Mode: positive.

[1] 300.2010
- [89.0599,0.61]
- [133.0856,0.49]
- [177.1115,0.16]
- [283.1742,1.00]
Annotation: [M+NH4]+ of C12H26O7: Hexaethylene glycol, OCCOCCOCCOCCOCCOCCO. Likely class: Organooxygen compounds. Confidence 0.94. Eluted at 17.7 min.
Peak assignments: 89.0599: C4H9O2+; 133.0856: C6H13O3+; 283.1742: C12H27O7+ (NH3 lost)
Ranked candidates for C12H26O7 [M+NH4]+: Hexaethylene glycol, OCCOCCOCCOCCOCCOCCO (0.94); other (0.06)

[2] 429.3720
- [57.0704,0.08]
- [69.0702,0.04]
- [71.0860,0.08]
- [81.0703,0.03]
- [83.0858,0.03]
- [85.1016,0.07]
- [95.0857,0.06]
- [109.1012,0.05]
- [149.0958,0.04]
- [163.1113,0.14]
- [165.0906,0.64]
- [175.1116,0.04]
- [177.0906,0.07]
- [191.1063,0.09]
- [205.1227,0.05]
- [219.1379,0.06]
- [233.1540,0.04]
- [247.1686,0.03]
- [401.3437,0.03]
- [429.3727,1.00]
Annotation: Ion formula C29H49O2+; adduct and structure open. Confidence 0.99. Eluted at 17.8 min.
Peak assignments: 57.0704: C4H9+; 69.0702: C5H9+; 71.0860: C5H11+; 81.0703: C6H9+; 83.0858: C6H11+; 85.1016: C6H13+; 95.0857: C7H11+; 109.1012: C8H13+; 149.0958: C10H13O+; 163.1113: C11H15O+; 165.0906: C10H13O2+; 175.1116: C12H15O+; 177.0906: C11H13O2+; 191.1063: C12H15O2+; 205.1227: C13H17O2+; 219.1379: C14H19O2+; 233.1540: C15H21O2+; 247.1686: C16H23O2+; 429.3727: C29H49O2+ (precursor)
Ranked candidates: Cc1c(C)c2c(c(C)c1O)C=CC(C)(CCCC(C)CCCC(C)CCCC(C)C)O2 as [M+H]+ (0.12); Tocopherylquinone, CC1=C(C)C(=O)C(CCC(C)(O)CCCC(C)CCCC(C)CCCC(C)C)=C(C)C1=O as [M+H-H2O]+ (0.09); Cc1c(C)c2c(c(C)c1O)CCC(C)(CCCC(C)CCCC(C)CCCC(C)(C)O)O2 as [M+H-H2O]+ (0.04); 13-hydroxy-alpha-tocopherol, Cc1c(C)c2c(c(C)c1O)CCC(C)(CCCC(C)CCCC(C)CCCC(C)CO)O2 as [M+H-H2O]+ (0.03); other (0.72)

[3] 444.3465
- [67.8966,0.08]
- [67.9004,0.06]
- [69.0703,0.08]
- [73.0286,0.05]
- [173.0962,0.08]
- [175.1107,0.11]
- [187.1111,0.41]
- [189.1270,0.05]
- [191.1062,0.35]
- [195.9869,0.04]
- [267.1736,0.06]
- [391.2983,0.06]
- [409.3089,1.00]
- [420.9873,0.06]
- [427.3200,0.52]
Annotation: Ion formula C28H46NO3+; adduct and structure open. Confidence 1.00. Eluted at 17.8 min.
Peak assignments: 69.0703: C5H9+; 73.0286: C3H5O2+; 173.0962: C12H13O+; 175.1107: C12H15O+; 187.1111: C13H15O+; 189.1270: C13H17O+; 191.1062: C12H15O2+; 391.2983: C28H39O+ (2 H2O + NH3 lost); 409.3089: C28H41O2+ (H2O + NH3 lost); 427.3200: C28H43O3+ (NH3 lost)

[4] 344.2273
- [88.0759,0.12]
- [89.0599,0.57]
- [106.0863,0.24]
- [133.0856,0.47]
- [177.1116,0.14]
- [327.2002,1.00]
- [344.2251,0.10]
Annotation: Ion formula C14H34NO8+; adduct and structure open. Likely class: Organooxygen compounds. Confidence 1.00. Eluted at 17.9 min.
Peak assignments: 89.0599: C4H9O2+; 133.0856: C6H13O3+; 177.1116: C8H17O4+; 327.2002: C14H31O8+ (NH3 lost); 344.2251: C14H34NO8+ (precursor)

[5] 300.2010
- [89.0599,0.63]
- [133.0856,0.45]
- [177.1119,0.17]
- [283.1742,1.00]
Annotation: [M+NH4]+ of C12H26O7: Hexaethylene glycol, OCCOCCOCCOCCOCCOCCO. Likely class: Organooxygen compounds. Confidence 0.94. Eluted at 17.9 min.
Peak assignments: 89.0599: C4H9O2+; 133.0856: C6H13O3+; 283.1742: C12H27O7+ (NH3 lost)
Ranked candidates for C12H26O7 [M+NH4]+: Hexaethylene glycol, OCCOCCOCCOCCOCCOCCO (0.94); other (0.06)

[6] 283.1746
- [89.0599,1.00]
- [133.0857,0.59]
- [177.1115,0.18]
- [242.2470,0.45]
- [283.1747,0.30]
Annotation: Level 2: Hexaethylene glycol | C12H26O7 | [M+H]+ | OCCOCCOCCOCCOCCOCCO Possibly an in-source product of scan 5. Eluted at 18.0 min.
Peak assignments: 89.0599: C4H9O2+; 133.0857: C6H13O3+; 177.1115: C8H17O4+; 283.1747: C12H27O7+ (precursor)

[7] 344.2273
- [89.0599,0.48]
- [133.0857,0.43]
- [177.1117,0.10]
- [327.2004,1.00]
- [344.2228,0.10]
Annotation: [M+NH4]+ of C14H30O8: heptaethylene glycol, OCCOCCOCCOCCOCCOCCOCCO. Confidence 0.94. Eluted at 18.1 min.
Peak assignments: 89.0599: C4H9O2+; 133.0857: C6H13O3+; 177.1117: C8H17O4+; 327.2004: C14H31O8+ (NH3 lost)
Ranked candidates for C14H30O8 [M+NH4]+: heptaethylene glycol, OCCOCCOCCOCCOCCOCCOCCO (0.94); other (0.06)

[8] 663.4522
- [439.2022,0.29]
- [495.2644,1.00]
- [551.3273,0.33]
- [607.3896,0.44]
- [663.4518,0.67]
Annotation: Level 2: Tris(2,4-di-tert-butylphenyl)phosphate | C42H63O4P | [M+H]+ | CC(C)(C)c1ccc(OP(=O)(Oc2ccc(C(C)(C)C)cc2C(C)(C)C)Oc2ccc(C(C)(C)C)cc2C(C)(C)C)c(C(C)(C)C)c1 Regioisomers cannot be ruled out by MS2. Compound class: Organic phosphoric acids and derivatives. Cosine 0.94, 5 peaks. Eluted at 18.1 min.
Peak assignments: 439.2022: C26H32O4P+; 495.2644: C30H40O4P+; 551.3273: C34H48O4P+; 607.3896: C38H56O4P+ (C4H8 lost); 663.4518: C42H64O4P+ (precursor)

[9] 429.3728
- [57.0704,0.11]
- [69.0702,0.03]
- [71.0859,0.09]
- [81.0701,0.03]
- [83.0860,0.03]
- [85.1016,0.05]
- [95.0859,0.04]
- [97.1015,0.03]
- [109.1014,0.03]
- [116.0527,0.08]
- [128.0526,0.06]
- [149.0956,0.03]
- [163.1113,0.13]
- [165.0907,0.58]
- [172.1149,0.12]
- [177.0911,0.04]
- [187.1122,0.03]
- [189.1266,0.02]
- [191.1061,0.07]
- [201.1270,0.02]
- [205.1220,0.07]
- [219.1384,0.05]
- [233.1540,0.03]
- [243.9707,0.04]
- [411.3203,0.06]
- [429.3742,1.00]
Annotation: Ion formula C29H49O2+; adduct and structure open. Likely class: Prenol lipids. Confidence 0.99. Eluted at 18.2 min.
Peak assignments: 57.0704: C4H9+; 69.0702: C5H9+; 71.0859: C5H11+; 81.0701: C6H9+; 83.0860: C6H11+; 85.1016: C6H13+; 95.0859: C7H11+; 97.1015: C7H13+; 109.1014: C8H13+; 149.0956: C10H13O+; 163.1113: C11H15O+; 165.0907: C10H13O2+; 177.0911: C11H13O2+; 187.1122: C13H15O+; 189.1266: C13H17O+; 191.1061: C12H15O2+; 201.1270: C14H17O+; 205.1220: C13H17O2+; 219.1384: C14H19O2+; 233.1540: C15H21O2+; 429.3742: C29H49O2+ (precursor)
Ranked candidates: Cc1c(C)c2c(c(C)c1O)C=CC(C)(CCCC(C)CCCC(C)CCCC(C)C)O2 as [M+H]+ (0.12); Tocopherylquinone, CC1=C(C)C(=O)C(CCC(C)(O)CCCC(C)CCCC(C)CCCC(C)C)=C(C)C1=O as [M+H-H2O]+ (0.09); Cc1c(C)c2c(c(C)c1O)CCC(C)(CCCC(C)CCCC(C)CCCC(C)(C)O)O2 as [M+H-H2O]+ (0.04); 13-hydroxy-alpha-tocopherol, Cc1c(C)c2c(c(C)c1O)CCC(C)(CCCC(C)CCCC(C)CCCC(C)CO)O2 as [M+H-H2O]+ (0.03); other (0.72)

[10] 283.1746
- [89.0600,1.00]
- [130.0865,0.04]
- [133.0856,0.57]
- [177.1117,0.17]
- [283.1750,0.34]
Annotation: [M+H]+ of Hexaethylene glycol (C12H26O7); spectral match. OCCOCCOCCOCCOCCOCCO Stereochemistry is not determined. Compound class: Organic oxygen compounds / Organooxygen compounds. Eluted at 18.2 min.
Peak assignments: 89.0600: C4H9O2+; 133.0856: C6H13O3+; 177.1117: C8H17O4+; 283.1750: C12H27O7+ (precursor)

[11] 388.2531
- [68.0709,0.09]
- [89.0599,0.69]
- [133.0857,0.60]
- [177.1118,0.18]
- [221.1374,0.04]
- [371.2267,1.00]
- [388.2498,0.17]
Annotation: [M+NH4]+ of C16H34O9: Octaethylene glycol, OCCOCCOCCOCCOCCOCCOCCOCCO. Likely class: Organooxygen compounds. Confidence 0.92. Eluted at 18.2 min.
Peak assignments: 89.0599: C4H9O2+; 133.0857: C6H13O3+; 177.1118: C8H17O4+; 371.2267: C16H35O9+ (NH3 lost); 388.2498: C16H38NO9+ (precursor)
Ranked candidates for C16H34O9 [M+NH4]+: Octaethylene glycol, OCCOCCOCCOCCOCCOCCOCCOCCO (0.92); other (0.08)

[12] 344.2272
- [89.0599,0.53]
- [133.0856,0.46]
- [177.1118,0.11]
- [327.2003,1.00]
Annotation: [M+NH4]+ of C14H30O8: heptaethylene glycol, OCCOCCOCCOCCOCCOCCOCCO. Likely class: Organooxygen compounds. Confidence 0.94. Eluted at 18.3 min.
Peak assignments: 89.0599: C4H9O2+; 133.0856: C6H13O3+; 177.1118: C8H17O4+; 327.2003: C14H31O8+ (NH3 lost)
Ranked candidates for C14H30O8 [M+NH4]+: heptaethylene glycol, OCCOCCOCCOCCOCCOCCOCCO (0.94); other (0.06)

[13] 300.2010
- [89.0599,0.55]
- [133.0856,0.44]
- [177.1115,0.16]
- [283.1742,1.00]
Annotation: [M+NH4]+ of C12H26O7: Hexaethylene glycol, OCCOCCOCCOCCOCCOCCO. Likely class: Organooxygen compounds. Confidence 0.94. Eluted at 18.3 min.
Peak assignments: 89.0599: C4H9O2+; 133.0856: C6H13O3+; 283.1742: C12H27O7+ (NH3 lost)
Ranked candidates for C12H26O7 [M+NH4]+: Hexaethylene glycol, OCCOCCOCCOCCOCCOCCO (0.94); other (0.06)

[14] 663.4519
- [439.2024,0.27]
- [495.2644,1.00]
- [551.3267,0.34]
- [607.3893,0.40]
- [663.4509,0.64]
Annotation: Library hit: Tris(2,4-di-tert-butylphenyl)phosphate; C42H63O4P; [M+H]+; CC(C)(C)c1ccc(OP(=O)(Oc2ccc(C(C)(C)C)cc2C(C)(C)C)Oc2ccc(C(C)(C)C)cc2C(C)(C)C)c(C(C)(C)C)c1. Belongs to Organic acids and derivatives > Organic phosphoric acids and derivatives. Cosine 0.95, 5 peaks. Eluted at 18.3 min.
Peak assignments: 439.2024: C26H32O4P+; 495.2644: C30H40O4P+; 551.3267: C34H48O4P+; 607.3893: C38H56O4P+ (C4H8 lost); 663.4509: C42H64O4P+ (precursor)

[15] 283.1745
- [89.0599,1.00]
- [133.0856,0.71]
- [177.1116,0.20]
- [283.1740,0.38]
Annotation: [M+H]+, C12H26O7, OCCOCCOCCOCCOCCOCCO, Hexaethylene glycol [level 2] A positional isomer or stereoisomer could give the same spectrum. (Organic oxygen compounds / Organooxygen compounds) Possibly an in-source product of scan 13. Eluted at 18.4 min.
Peak assignments: 89.0599: C4H9O2+; 133.0856: C6H13O3+; 177.1116: C8H17O4+; 283.1740: C12H27O7+ (precursor)

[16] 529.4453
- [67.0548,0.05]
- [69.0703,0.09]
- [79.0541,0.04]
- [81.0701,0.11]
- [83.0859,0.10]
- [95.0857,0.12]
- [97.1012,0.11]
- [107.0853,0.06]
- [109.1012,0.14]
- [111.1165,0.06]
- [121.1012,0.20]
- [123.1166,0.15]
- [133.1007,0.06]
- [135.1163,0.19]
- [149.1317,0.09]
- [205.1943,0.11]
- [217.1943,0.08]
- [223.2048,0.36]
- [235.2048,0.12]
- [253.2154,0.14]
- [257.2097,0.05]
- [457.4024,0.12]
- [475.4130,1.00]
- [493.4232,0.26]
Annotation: Formula only (level 4): C31H60O6, [M+H]+. Eluted at 18.4 min.
Peak assignments: 67.0548: C5H7+; 69.0703: C5H9+; 79.0541: C6H7+; 81.0701: C6H9+; 83.0859: C6H11+; 95.0857: C7H11+; 97.1012: C7H13+; 107.0853: C8H11+; 109.1012: C8H13+; 111.1165: C8H15+; 121.1012: C9H13+; 123.1166: C9H15+; 133.1007: C10H13+; 135.1163: C10H15+; 149.1317: C11H17+; 205.1943: C15H25+; 217.1943: C16H25+; 223.2048: C15H27O+; 235.2048: C16H27O+; 253.2154: C16H29O2+; 457.4024: C31H53O2+ (H8O4 lost); 475.4130: C31H55O3+ (3 H2O lost); 493.4232: C31H57O4+ (2 H2O lost)

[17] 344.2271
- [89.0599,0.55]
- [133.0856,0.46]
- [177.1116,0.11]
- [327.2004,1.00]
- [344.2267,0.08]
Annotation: [M+NH4]+ of C14H30O8: heptaethylene glycol, OCCOCCOCCOCCOCCOCCOCCO. Likely class: Organooxygen compounds. Confidence 0.94. Eluted at 18.4 min.
Peak assignments: 89.0599: C4H9O2+; 133.0856: C6H13O3+; 177.1116: C8H17O4+; 327.2004: C14H31O8+ (NH3 lost); 344.2267: C14H34NO8+ (precursor)
Ranked candidates for C14H30O8 [M+NH4]+: heptaethylene glycol, OCCOCCOCCOCCOCCOCCOCCO (0.94); other (0.06)

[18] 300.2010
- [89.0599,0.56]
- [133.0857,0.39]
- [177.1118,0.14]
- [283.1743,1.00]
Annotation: [M+NH4]+ of C12H26O7: Hexaethylene glycol, OCCOCCOCCOCCOCCOCCO. Likely class: Organooxygen compounds. Confidence 0.94. Eluted at 18.5 min.
Peak assignments: 89.0599: C4H9O2+; 133.0857: C6H13O3+; 283.1743: C12H27O7+ (NH3 lost)
Ranked candidates for C12H26O7 [M+NH4]+: Hexaethylene glycol, OCCOCCOCCOCCOCCOCCO (0.94); other (0.06)

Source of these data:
Organism or sample type: Solanum
Acquired on: Q Exactive Plus
Preparation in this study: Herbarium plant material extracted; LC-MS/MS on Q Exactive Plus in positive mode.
Run details: material: herbarium plant specimen; method: positive mode, Q Exactive Plus
Dataset: RFA Herbarium Solanum samples 2018
